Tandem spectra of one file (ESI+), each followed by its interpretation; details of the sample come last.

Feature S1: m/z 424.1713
[84.0449, 24][C4H6NO+]  [120.0811, 100][C8H10N+]  [130.0500, 14][C5H8NO3+]  [149.0600, 6][C9H9O2+]  [166.0864, 63][C9H12NO2+]  [168.0668, 6][C8H10NO3+]  [186.0915, 24][C12H12NO+]  [232.0972, 11][C13H14NO3+]  [278.1036, 11][C14H16NO5+]  [295.1313, 6]
Annotation: Ion C19H26N3O8+, likely [M+H]+ of C19H25N3O8; structure open. Likely class: Carboxylic acids and derivatives. Confidence 1.00. It comes off at 2.8 min.
Chance of each structure for C19H25N3O8 [M+H]+: NC(CCC(=O)NC(CCC(=O)NC(Cc1ccccc1)C(=O)O)C(=O)O)C(=O)O (in silico): 0.17; NC(CCC(=O)NC(CCC(=O)O)C(=O)NC(Cc1ccccc1)C(=O)O)C(=O)O (in silico): 0.03; something else: 0.80

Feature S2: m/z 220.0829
[159.0666, 7][C8H7N4+]  [164.0568, 4][C6H6N5O+ (piece *c1cnc2[nH]c(N)nc(=O)c2n1)]  [175.0615, 10][C8H7N4O+]  [177.0771, 6][C8H9N4O+]  [178.0732, 4][C7H8N5O+]  [185.0458, 10][C9H5N4O+]  [192.0879, 14][C8H10N5O+]  [193.0720, 3][C8H9N4O2+]  [202.0723, 21][C9H8N5O+]  [220.0828, 100][precursor]
Annotation: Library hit: CCC(=O)c1cnc2[nH]c(N)nc(=O)c2n1; C9H9N5O2; [M+H]+. It comes off at 2.8 min.

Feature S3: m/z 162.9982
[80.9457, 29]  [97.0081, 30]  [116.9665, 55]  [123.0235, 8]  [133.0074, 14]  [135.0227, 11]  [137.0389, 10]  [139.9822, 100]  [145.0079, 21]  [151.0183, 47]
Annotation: Unknown. It comes off at 2.9 min.

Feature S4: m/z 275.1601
[84.0449, 41][C4H6NO+]  [86.0967, 4][C5H12N+]  [100.1125, 100][C6H14N+]  [130.0499, 13][C5H8NO3+]  [146.1177, 39][C7H16NO2+]  [212.1288, 11][C11H18NO3+]  [258.1344, 11][C12H20NO5+]
Annotation: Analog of gamma-Glutamylleucine (CC(C)CC(N=C(O)CCC(N)C(=O)O)C(=O)O); mass difference +14.0157, +CH2. 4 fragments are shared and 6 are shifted. That gives C12H22N2O5 ([M+H]+). Suggests one more CH2 (methylated form or homolog). It comes off at 2.9 min.

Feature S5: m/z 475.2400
[72.0815, 100][C4H10N+]  [84.0450, 40][C4H6NO+]  [118.0867, 42][C5H12NO2+]  [156.1022, 25][C8H14NO2+]  [184.0970, 58][C9H14NO3+]  [220.9259, 16]  [294.1443, 20]  [312.1558, 32][C14H22N3O5+]  [358.1605, 20][C15H24N3O7+]  [457.2293, 26][C20H33N4O8+]
Annotation: Ion C20H35N4O9+, likely [M+H]+ of C20H34N4O9; structure open. Likely class: Carboxylic acids and derivatives. Confidence 0.99. It comes off at 2.9 min.
Chance of each structure for C20H34N4O9 [M+H]+: CC(C)C(NC(=O)CCC(N)C(=O)NC(CCC(=O)NC(C(=O)O)C(C)C)C(=O)O)C(=O)O (in silico): 0.15; something else: 0.85

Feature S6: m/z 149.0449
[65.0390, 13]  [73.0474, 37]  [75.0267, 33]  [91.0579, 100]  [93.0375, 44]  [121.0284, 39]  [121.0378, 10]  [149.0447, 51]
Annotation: Unknown. It comes off at 3.0 min.

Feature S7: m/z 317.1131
[118.0654, 9][C8H8N+]  [130.0500, 47][C5H8NO3+]  [144.0808, 15][C10H10N+]  [146.0601, 81][C9H8NO+]  [159.0918, 20][C10H11N2+]  [170.0601, 5][C11H8NO+]  [188.0707, 100][C11H10NO2+]  [225.1024, 7][C14H13N2O+]  [271.1072, 8][C15H15N2O3+]  [317.1122, 9][precursor]
Annotation: Composition C16H17N2O5+; not identified further. Likely class: Carboxylic acids and derivatives. Confidence 1.00. It comes off at 3.0 min.
Chance of each structure for C16H18N2O6 [M+H-H2O]+: O=C(O)CCC(NC(Cc1c[nH]c2ccccc12)C(=O)O)C(=O)O: 0.30; O=C(CCC(O)C(=O)O)NC(Cc1c[nH]c2ccccc12)C(=O)O: 0.09; something else: 0.61

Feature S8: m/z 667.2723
[84.0449, 7][C4H6NO+]  [146.0601, 15][C9H8NO+]  [159.0917, 9][C10H11N2+]  [188.0705, 100][C11H10NO2+]  [205.0971, 27][C11H13N2O2+]  [225.1025, 6][C14H13N2O+]  [334.1397, 13][C16H20N3O5+]
Annotation: Composition C32H39N6O10+; not identified further. Likely class: Carboxylic acids and derivatives. Confidence 1.00. It comes off at 3.0 min.
Chance of each structure for C16H19N3O5 [2M+H]+: Golotimod, NC(CCC(=O)NC(Cc1c[nH]c2ccccc12)C(=O)O)C(=O)O: 0.30; something else: 0.70

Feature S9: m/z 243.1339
[84.0449, 66][C4H6NO+]  [86.0969, 100][C5H12N+]  [129.0663, 4][C5H9N2O2+]  [132.1019, 41][C6H14NO2+]  [197.1285, 21][C10H17N2O2+]  [213.9330, 5]
Annotation: Composition C11H19N2O4+; not identified further. Likely class: Carboxylic acids and derivatives. Confidence 1.00. It comes off at 3.1 min.

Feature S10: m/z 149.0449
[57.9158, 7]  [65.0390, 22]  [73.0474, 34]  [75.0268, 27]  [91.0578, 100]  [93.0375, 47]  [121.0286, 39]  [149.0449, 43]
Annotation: No confident match or formula. It comes off at 3.2 min.

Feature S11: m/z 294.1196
[177.0645, 100][C7H7N5O+•]  [178.0723, 31][C7H8N5O+]  [188.0562, 14][C8H6N5O+]  [205.0592, 26][C8H7N5O2+•]  [219.0751, 24][C9H9N5O2+•]  [221.0912, 7]  [234.0986, 99][C10H12N5O2+]  [237.0857, 80][C9H11N5O3+•]  [262.0936, 42][C11H12N5O3+]  [294.1197, 59][precursor]
Annotation: Best ion formula, uncertain: C12H16N5O4+. Confidence 0.65. It comes off at 3.2 min.

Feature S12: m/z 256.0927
[164.0820, 51][C8H10N3O+]  [192.0768, 100][C9H10N3O2+]  [210.0873, 30][C9H12N3O3+]  [238.0819, 10][C10H12N3O4+]
Annotation: Ion C10H14N3O5+, likely [M+H]+ of C10H13N3O5; structure open. Confidence 0.97. It comes off at 3.3 min.

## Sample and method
Sample origin: Synechococcus elongatus
Mass spectrometer: Q Exactive HF
Preparation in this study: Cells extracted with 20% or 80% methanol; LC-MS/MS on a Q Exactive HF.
Extract: 20% methanol
Strain: PCC 7942
Genotype: cutA deletion
Study: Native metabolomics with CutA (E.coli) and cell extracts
